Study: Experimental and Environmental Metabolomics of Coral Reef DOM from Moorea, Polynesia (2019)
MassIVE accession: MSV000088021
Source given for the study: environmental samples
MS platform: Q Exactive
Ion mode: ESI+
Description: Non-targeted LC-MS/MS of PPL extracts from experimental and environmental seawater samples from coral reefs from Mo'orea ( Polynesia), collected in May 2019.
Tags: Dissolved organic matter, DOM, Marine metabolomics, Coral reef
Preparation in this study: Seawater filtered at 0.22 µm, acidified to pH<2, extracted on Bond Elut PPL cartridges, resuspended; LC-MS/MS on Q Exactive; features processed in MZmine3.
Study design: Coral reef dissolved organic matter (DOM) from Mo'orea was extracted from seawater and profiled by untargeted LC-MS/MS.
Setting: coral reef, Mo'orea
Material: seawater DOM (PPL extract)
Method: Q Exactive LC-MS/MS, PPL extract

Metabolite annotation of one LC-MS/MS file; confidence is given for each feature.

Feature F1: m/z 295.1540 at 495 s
81.0700 7 C6H9+
93.0700 9 C7H9+
95.0491 6 C6H7O+
95.0855 9 C7H11+
99.0441 11 C5H7O2+
105.0699 14 C8H9+
107.0856 14 C8H11+
109.0649 8 C7H9O+
109.1013 6 C8H13+
117.0911 10 C6H13O2+
121.1013 10 C9H13+
123.0805 10 C8H11O+
133.0649 84 C9H9O+
135.1017 7 C6H15O3+
143.1065 8 C8H15O2+
149.0964 8 C10H13O+
153.0910 7 C9H13O2+
161.0598 100 C10H9O2+
Result: Ion C16H23O5+, likely [M+H]+ of C16H22O5; structure open.

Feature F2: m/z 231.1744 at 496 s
95.0856 14 C7H11+
119.0856 13 C9H11+
121.1012 10 C9H13+
133.1013 13 C10H13+ (loss of C6H10O)
145.1012 8 C11H13+ (loss of C5H10O)
147.0805 24 C10H11O+ (loss of C6H12)
147.1170 10 C11H15+ (loss of C5H8O)
157.1014 12 C12H13+ (loss of C4H10O)
171.1174 14 C13H15+ (loss of C3H8O)
173.0965 18 C12H13O+ (loss of C4H10)
173.1326 38 C13H17+ (loss of C3H6O)
175.1118 18 C12H15O+ (loss of C4H8)
189.1277 9 C13H17O+ (loss of C3H6)
189.1636 8 C14H21+ (loss of C2H2O)
213.0915 10
213.1280 11
213.1638 18 C16H21+ (loss of H2O)
231.1746 100 C16H23O+ (precursor)
Result: Ion formula C16H23O+; adduct and structure open.

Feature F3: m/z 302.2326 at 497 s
85.0649 28 C5H9O+
93.0699 9 C7H9+
95.0855 18 C7H11+
107.0855 24 C8H11+
113.0597 19 C6H9O2+
119.0856 13 C9H11+
121.1012 11 C9H13+
133.1012 10 C10H13+
159.1169 21 C12H15+
171.1019 9 C9H15O3+
173.1325 10 C13H17+
191.1431 16 C13H19O+
199.1482 28 C15H19+
209.1537 51 C13H21O2+ (loss of C3H11NO2)
217.1589 38 C15H21O+ (loss of CH11NO3)
235.1694 66 C15H23O2+ (loss of CH9NO2)
249.1851 14 C16H25O2+ (loss of 2 H2O + NH3)
253.1799 100 C15H25O3+ (loss of CH7NO)
Result: Ion formula C16H32NO4+; adduct and structure open.

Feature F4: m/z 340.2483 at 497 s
95.0492 13 C6H7O+
95.0856 37 C7H11+
107.0855 13 C8H11+
113.0961 11 C7H13O+
121.1012 21 C9H13+
123.1168 9 C9H15+
135.1168 20 C10H15+
153.0911 14 C9H13O2+
161.0961 9 C11H13O+
181.1223 12 C11H17O2+
209.1172 30 C12H17O3+
227.1795 10 C17H23+
229.1588 10 C16H21O+
245.1900 12 C17H25O+ (loss of C2H9NO3)
269.1902 12 C19H25O+ (loss of H9NO3)
287.2005 74 C19H27O2+ (loss of 2 H2O + NH3)
305.2111 100 C19H29O3+ (loss of H2O + NH3)
323.2219 9 C19H31O4+ (loss of NH3)
Result: Ion C19H34NO4+, likely [M+NH4]+ of C19H30O4; structure open.

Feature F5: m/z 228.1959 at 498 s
81.0701 42 C6H9+
83.0857 35 C6H11+
93.0699 12 C7H9+
95.0855 100 C7H11+
97.0648 9 C6H9O+
97.1012 28 C7H13+
109.1012 65 C8H13+
111.0804 11 C7H11O+
119.0855 18 C9H11+
123.1168 9 C9H15+
133.1012 23 C10H13+ (loss of C3H13NO2)
137.0961 9
147.1168 12 C11H15+ (loss of C2H11NO2)
151.1481 11 C11H19+ (loss of C2H7NO2)
175.1481 69 C13H19+ (loss of 2 H2O + NH3)
193.1587 30 C13H21O+ (loss of H2O + NH3)
211.1693 10 C13H23O2+ (loss of NH3)
228.1959 13 C13H26NO2+ (precursor)
Result: Ion formula C13H26NO2+; adduct and structure open. Likely class: Fatty Acyls.

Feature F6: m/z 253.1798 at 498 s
81.0701 41 C6H9+
85.0649 78 C5H9O+
93.0700 34 C7H9+
95.0856 52 C7H11+
105.0699 37 C8H9+
107.0856 76 C8H11+
113.0598 31 C6H9O2+
119.0856 49 C9H11+
121.1012 34 C9H13+
133.1012 44 C10H13+
159.1170 61 C12H15+ (loss of C3H10O3)
197.0809 62
199.1481 47 C15H19+ (loss of 3 H2O)
206.1176 36
207.1382 100 C13H19O2+ (loss of C2H6O)
217.1588 55 C15H21O+ (loss of 2 H2O)
235.1699 58 C15H23O2+ (loss of H2O)
253.1797 32 C15H25O3+ (precursor)
Result: Ion formula C15H25O3+; adduct and structure open.

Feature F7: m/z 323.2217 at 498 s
85.0649 27 C5H9O+
93.0700 34 C7H9+
95.0856 81 C7H11+
99.0442 26 C5H7O2+
107.0856 39 C8H11+
109.1013 32 C8H13+
113.0962 31 C7H13O+
119.0857 34 C9H11+
121.1013 79 C9H13+
125.0961 29 C8H13O+
133.1013 35 C10H13+
135.1169 41 C10H15+
137.0964 25 C9H13O+
159.1171 27 C12H15+
161.0963 27 C11H13O+
209.1169 30 C12H17O3+
287.2008 91 C19H27O2+ (loss of 2 H2O)
305.2115 100 C19H29O3+ (loss of H2O)
Result: Ion formula C19H31O4+; adduct and structure open.

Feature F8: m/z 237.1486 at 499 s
81.0701 32 C6H9+
93.0700 33 C7H9+
99.0441 100 C5H7O2+
107.0855 39 C8H11+
109.0649 33 C7H9O+
109.1012 32 C8H13+
119.0855 46 C9H11+
121.1011 36 C9H13+
133.1012 33 C10H13+
135.0805 36 C9H11O+
159.1170 50 C12H15+ (loss of C2H6O3)
161.1326 47 C12H17+ (loss of C2H4O3)
177.1276 36 C12H17O+ (loss of C2H4O2)
179.1068 44 C11H15O2+ (loss of C3H6O)
201.1639 44
219.1384 54 C14H19O2+ (loss of H2O)
219.1743 38
237.1480 66 C14H21O3+ (precursor)
Result: Ion formula C14H21O3+; adduct and structure open.

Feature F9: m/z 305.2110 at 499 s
81.0700 31 C6H9+
85.0649 52 C5H9O+
93.0699 30 C7H9+
95.0856 68 C7H11+
107.0855 37 C8H11+
109.1012 29 C8H13+
119.0856 37 C9H11+
121.1012 30 C9H13+
133.1012 25 C10H13+
157.1012 30 C12H13+
159.1170 27 C12H15+
161.0961 28 C11H13O+
171.1165 28 C13H15+
227.1790 25 C17H23+ (loss of C2H6O3)
269.1899 27 C19H25O+ (loss of 2 H2O)
287.1645 49
287.2008 100 C19H27O2+ (loss of H2O)
305.2113 62 C19H29O3+ (precursor)
Result: Ion formula C19H29O3+; adduct and structure open. Co-elutes with F4, which gives this ion as a fragment: possibly formed in the source.

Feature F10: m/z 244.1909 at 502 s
81.0700 8 C6H9+
83.0856 9 C6H11+
93.0699 8 C7H9+
95.0855 4 C7H11+
97.0648 4 C6H9O+
107.0855 6 C8H11+
109.1012 3
111.0804 4 C7H11O+
121.1011 4 C9H13+
135.1167 3
149.1325 32 C11H17+ (loss of C2H9NO3)
159.1169 6 C12H15+ (loss of CH11NO3)
166.1590 23 C11H20N+ (loss of C2H6O3)
167.1431 16 C11H19O+ (loss of C2H7NO2)
177.1273 4 C12H17O+ (loss of CH9NO2)
184.1696 6 C11H22NO+ (loss of C2H4O2)
194.1539 10 C12H20NO+ (loss of CH6O2)
212.1644 100 C12H22NO2+ (loss of CH4O)
Result: Ion C13H26NO3+, likely [M+H]+ of C13H25NO3; structure open. Likely class: Fatty Acyls.

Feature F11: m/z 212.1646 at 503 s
81.0701 25 C6H9+
83.0857 34 C6H11+
93.0700 25 C7H9+
95.0856 14 C7H11+
97.0649 11 C6H9O+
100.0757 9 C5H10NO+
107.0856 21 C8H11+
109.1013 8 C8H13+
111.0805 12 C7H11O+
114.0914 9 C6H12NO+ (loss of C6H10O)
121.1013 14 C9H13+ (loss of C3H9NO2)
149.1327 60 C11H17+ (loss of CH5NO2)
159.1171 9 C12H15+ (loss of 2 H2O + NH3)
166.1592 82 C11H20N+ (loss of CH2O2)
167.1431 22 C11H19O+ (loss of CH3NO)
184.1698 15 C11H22NO+ (loss of CO)
194.1535 12 C12H20NO+ (loss of H2O)
212.1644 100 C12H22NO2+ (precursor)
Result: Ion formula C12H22NO2+; adduct and structure open.

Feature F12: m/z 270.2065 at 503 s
93.0699 7 C7H9+
95.0855 8 C7H11+
107.0856 7 C8H11+
109.1012 18 C8H13+
119.0856 8 C9H11+
121.1013 7 C9H13+
133.1013 9 C10H13+
137.0961 10 C9H13O+
154.1227 100 C9H16NO+
163.0521 18
172.1333 94 C9H18NO2+ (loss of C6H10O)
189.1640 10 C14H21+ (loss of CH7NO3)
199.1502 6
217.1590 11 C15H21O+ (loss of 2 H2O + NH3)
235.1695 28 C15H23O2+ (loss of H2O + NH3)
252.1027 6
252.1957 7 C15H26NO2+ (loss of H2O)
253.1805 7 C15H25O3+ (loss of NH3)
Result: Ion formula C15H28NO3+; adduct and structure open.

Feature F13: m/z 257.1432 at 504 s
81.0701 2
85.0650 1
86.0350 5
91.0543 5 C7H7+
93.0699 1
95.0856 3
102.0121 17
102.9961 3
109.1012 2
119.0856 1
121.1014 1
137.0961 1
145.0179 100
175.1483 1
193.1587 2
211.1118 2
221.1537 3
257.1430 85 C11H21N4OS+ (precursor)
Result: Ion C11H21N4OS+, likely [M+H]+ of C11H20N4OS; structure open.

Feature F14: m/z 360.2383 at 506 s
95.0492 1
95.0856 1
109.0649 1
111.0805 15 C7H11O+
153.0911 100 C9H13O2+
171.1017 47 C9H15O3+
280.1884 1
Result: Ion formula probably C18H34NO6+.

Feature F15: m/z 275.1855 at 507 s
79.0545 7 C6H7+
81.0701 9 C6H9+
88.0758 10
93.0700 8 C7H9+
95.0856 100 C7H11+
99.0442 20 C5H7O2+
103.0391 16 C4H7O3+
103.0755 23 C5H11O2+
105.0700 8 C8H9+
106.0864 9
123.0805 23 C8H11O+
137.0961 9 C9H13O+
141.0910 15 C8H13O2+
167.1068 31
185.1174 71 C10H17O3+ (loss of C4H10O2)
199.1329 42 C11H19O3+ (loss of C3H8O2)
257.1544 9
257.2670 13
Result: Ion formula C14H27O5+; adduct and structure open.

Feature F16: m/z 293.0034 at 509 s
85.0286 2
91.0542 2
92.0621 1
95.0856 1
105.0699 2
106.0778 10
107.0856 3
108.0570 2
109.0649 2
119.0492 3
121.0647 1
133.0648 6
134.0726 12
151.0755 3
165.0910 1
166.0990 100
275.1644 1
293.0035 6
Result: Not annotated.

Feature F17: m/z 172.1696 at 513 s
81.0700 1 C6H9+ (loss of C4H13NO)
83.0858 1 C6H11+ (loss of C4H11NO)
93.0700 1
95.0856 1 C7H11+ (loss of C3H11NO)
100.1122 1 C6H14N+ (loss of C4H8O)
101.1155 1
109.1013 13 C8H13+ (loss of C2H9NO)
111.0805 1
116.1071 18 C6H14NO+ (loss of C4H8)
119.0858 1
130.1591 18 C8H20N+ (loss of C2H2O)
137.0961 1
148.9768 1
154.1228 3
155.1067 2
172.1697 100 C10H22NO+ (precursor)
Result: Ion C10H22NO+, likely [M+H]+ of C10H21NO; structure open.
Ranked candidates for C10H21NO [M+H]+: N,N-Dibutylacetamide, CCCCN(CCCC)C(C)=O: 0.14; none of these: 0.86

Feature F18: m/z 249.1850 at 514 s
95.0839 11
109.0996 9
111.0789 10
119.0840 19
121.0996 10
133.1012 19 C10H13+
147.0806 11 C10H11O+
147.1169 14 C11H15+
173.1326 29 C13H17+ (loss of C3H8O2)
175.1120 14 C12H15O+ (loss of C4H10O)
189.1276 14 C13H17O+ (loss of C3H8O)
189.1639 31 C14H21+ (loss of C2H4O2)
191.1430 10 C13H19O+ (loss of C3H6O)
207.1744 28 C14H23O+ (loss of C2H2O)
213.1640 13 C16H21+ (loss of 2 H2O)
231.1404 12
231.1745 100 C16H23O+ (loss of H2O)
249.1856 57 C16H25O2+ (precursor)
Result: Ion formula C16H25O2+; adduct and structure open. Likely class: Prenol lipids.

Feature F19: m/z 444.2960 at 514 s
93.0701 2
95.0855 2
107.0854 2
109.1013 7 C8H13+
119.0855 3
124.1122 4 C8H14N+
125.0962 2
137.0962 3
152.1070 2
154.1227 100 C9H16NO+
170.1175 6 C9H16NO2+
181.1225 4 C11H17O2+
198.1491 3
274.2014 25 C14H28NO4+
306.2065 12
324.2175 5 C18H30NO4+
368.2435 7 C20H34NO5+ (loss of C3H8O2)
426.2852 7 C23H40NO6+ (loss of H2O)
Result: Ion C23H42NO7+, likely [M+H]+ of C23H41NO7; structure open. Likely class: Carboxylic acids and derivatives.

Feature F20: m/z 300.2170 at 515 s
81.0700 20 C6H9+
93.0699 18 C7H9+
95.0857 19 C7H11+
107.0855 22 C8H11+
109.1013 21 C8H13+
119.0857 28 C9H11+
121.1013 19 C9H13+
123.0805 100 C8H11O+
137.0962 24 C9H13O+
183.1021 26 C10H15O3+
219.1385 20 C14H19O2+ (loss of C2H11NO2)
223.1327 24 C13H19O3+ (loss of C3H11NO)
233.1535 19 C15H21O2+ (loss of CH9NO2)
247.1326 21
247.1694 21 C16H23O2+ (loss of 2 H2O + NH3)
265.1434 65
265.1796 32 C16H25O3+ (loss of H2O + NH3)
283.1535 39
Result: Ion C16H30NO4+, likely [M+NH4]+ of C16H26O4; structure open.

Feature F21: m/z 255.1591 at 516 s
95.0856 5 C7H11+
107.0855 3
109.1012 17 C8H13+
111.0805 3
125.0962 4 C8H13O+
135.0805 4
137.0962 6 C9H13O+
139.0754 12 C8H11O2+
149.1326 11 C11H17+
151.1120 2
151.1482 11 C11H19+
153.0910 3
167.1432 8 C11H19O+ (loss of C3H4O3)
175.1483 2
191.1432 4 C13H19O+ (loss of CH2O2 + H2O)
193.1588 4
195.1381 100 C12H19O2+ (loss of C2H4O2)
255.1596 10 C14H23O4+ (precursor)
Result: Ion formula C14H23O4+; adduct and structure open.

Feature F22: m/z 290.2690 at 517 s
81.0702 2 C6H9+
88.0758 6 C4H10NO+
95.0855 3 C7H11+
105.0336 23
109.0649 3 C7H9O+
118.0862 3 C5H12NO2+
119.0492 12
122.0813 6 C4H12NO3+
127.0754 7 C7H11O2+
145.0860 9 C7H13O3+
168.1385 3
242.2481 37 C15H32NO+ (loss of CH4O2)
254.2482 2 C16H32NO+ (loss of 2 H2O)
255.1406 2
272.1657 3
272.2599 4
273.1517 11
290.2694 100 C16H36NO3+ (precursor)
Result: Ion formula C16H36NO3+; adduct and structure open.
Ranked candidates for C16H36NO3 [M]+: dodecyl-hydroxy-bis(2-hydroxyethyl)azanium, CCCCCCCCCCCC[N+](O)(CCO)CCO: 0.14; none of these: 0.86

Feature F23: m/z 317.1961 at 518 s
81.0700 10 C6H9+
83.0493 19 C5H7O+
93.0700 10 C7H9+
95.0856 11 C7H11+
97.0649 13 C6H9O+
101.0598 90 C5H9O2+
107.0856 14 C8H11+
109.1011 7 C8H13+
111.0441 100 C6H7O2+
111.0804 5 C7H11O+
129.0546 94 C6H9O3+
135.1168 54 C10H15+
147.0652 65 C6H11O4+
153.1275 72 C10H17O+
171.1380 45 C10H19O2+
257.1906 4
281.1751 17 C16H25O4+ (loss of 2 H2O)
299.1852 8 C16H27O5+ (loss of H2O)
Result: Ion C16H29O6+, likely [M+H]+ of C16H28O6; structure open.

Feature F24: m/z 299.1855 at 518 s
81.0701 19 C6H9+
83.0493 28 C5H7O+
83.0858 11 C6H11+
93.0701 18 C7H9+
95.0856 23 C7H11+
97.0649 20 C6H9O+
101.0598 100 C5H9O2+
107.0857 25 C8H11+
109.1013 16 C8H13+
111.0441 97 C6H7O2+
111.0806 11 C7H11O+
121.1012 10 C9H13+
123.0804 10 C8H11O+
129.0547 81 C6H9O3+
135.1169 49 C10H15+
147.0653 34 C6H11O4+
153.1275 53 C10H17O+
171.1381 12 C10H19O2+
Result: Ion formula C16H27O5+; adduct and structure open.

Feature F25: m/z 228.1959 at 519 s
79.0544 6 C6H7+
81.0701 27 C6H9+
83.0857 8 C6H11+
91.0543 6 C7H7+
93.0699 7 C7H9+
95.0855 37 C7H11+
97.0648 6 C6H9O+
105.0699 7 C8H9+
109.1012 8 C8H13+
119.0856 12 C9H11+
133.1012 12 C10H13+ (loss of C3H13NO2)
135.1168 6 C10H15+ (loss of C3H11NO2)
161.1326 20 C12H17+ (loss of CH9NO2)
178.1591 5 C12H20N+ (loss of CH6O2)
179.1431 8 C12H19O+ (loss of CH7NO)
196.1696 26 C12H22NO+ (loss of CH4O)
211.1694 14 C13H23O2+ (loss of NH3)
228.1960 100 C13H26NO2+ (precursor)
Result: Ion formula C13H26NO2+; adduct and structure open.

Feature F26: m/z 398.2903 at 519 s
81.0701 2
91.0542 1
93.0699 2
95.0856 3
107.0856 2
109.1012 7 C8H13+
119.0855 2
136.1120 1
137.0962 3
154.1227 100 C9H16NO+
163.1482 1
172.1333 42 C9H18NO2+
180.1747 2
211.1887 1
226.1801 3
245.1745 1
362.2690 10 C22H36NO3+ (loss of 2 H2O)
380.2797 6 C22H38NO4+ (loss of H2O)
Result: Ion C22H40NO5+, likely [M+H]+ of C22H39NO5; structure open.
Ranked candidates for C22H39NO5 [M+H]+: O=C(O)CCCCCCCCCCCC(=O)NCC1(CC(=O)O)CCCCC1 (in silico): 0.10; none of these: 0.90

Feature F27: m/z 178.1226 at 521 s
94.0652 25 C6H8N+ (loss of C5H8O)
95.0492 2
119.0493 2
122.0601 67 C7H8NO+ (loss of C4H8)
150.1277 3 C10H16N+ (loss of CO)
178.1227 100 C11H16NO+ (precursor)
Result: Ion C11H16NO+, likely [M+H]+ of C11H15NO; structure open. Likely class: Benzene and substituted derivatives.

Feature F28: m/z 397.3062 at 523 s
81.0701 1
93.0699 1
95.0856 2
109.1013 8 C8H13+
119.0856 2
136.1122 1
137.0962 3
153.1388 5 C9H17N2+
154.1228 100 C9H16NO+
163.1482 1
171.1493 70 C9H19N2O+
172.1335 3
180.1747 2
226.1803 6 C13H24NO2+
361.2853 10 C22H37N2O2+ (loss of 2 H2O)
362.2693 5 C22H36NO3+ (loss of H2O + NH3)
379.2959 8 C22H39N2O3+ (loss of H2O)
397.3050 4 C22H41N2O4+ (precursor)
Result: Ion C22H41N2O4+, likely [M+H]+ of C22H40N2O4; structure open. Likely class: Fatty Acyls.
Ranked candidates for C22H40N2O4 [M+H]+: NC(=O)CC1(CNC(=O)CCCCCCCCCCCC(=O)O)CCCCC1 (in silico): 0.11; none of these: 0.89

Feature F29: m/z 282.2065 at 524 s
81.0701 8 C6H9+
91.0544 2
95.0856 2
96.0808 11 C6H10N+
98.0965 9 C6H12N+
107.0856 2
109.1013 2
114.0914 13 C6H12NO+
115.0543 2
123.1169 3
126.0914 16 C7H12NO+
133.1012 5 C10H13+
151.1119 31 C10H15O+
152.1068 3
236.2008 5 C15H26NO+ (loss of CH2O2)
247.1693 3
264.1960 100 C16H26NO2+ (loss of H2O)
282.2061 18 C16H28NO3+ (precursor)
Result: Ion formula C16H28NO3+; adduct and structure open.
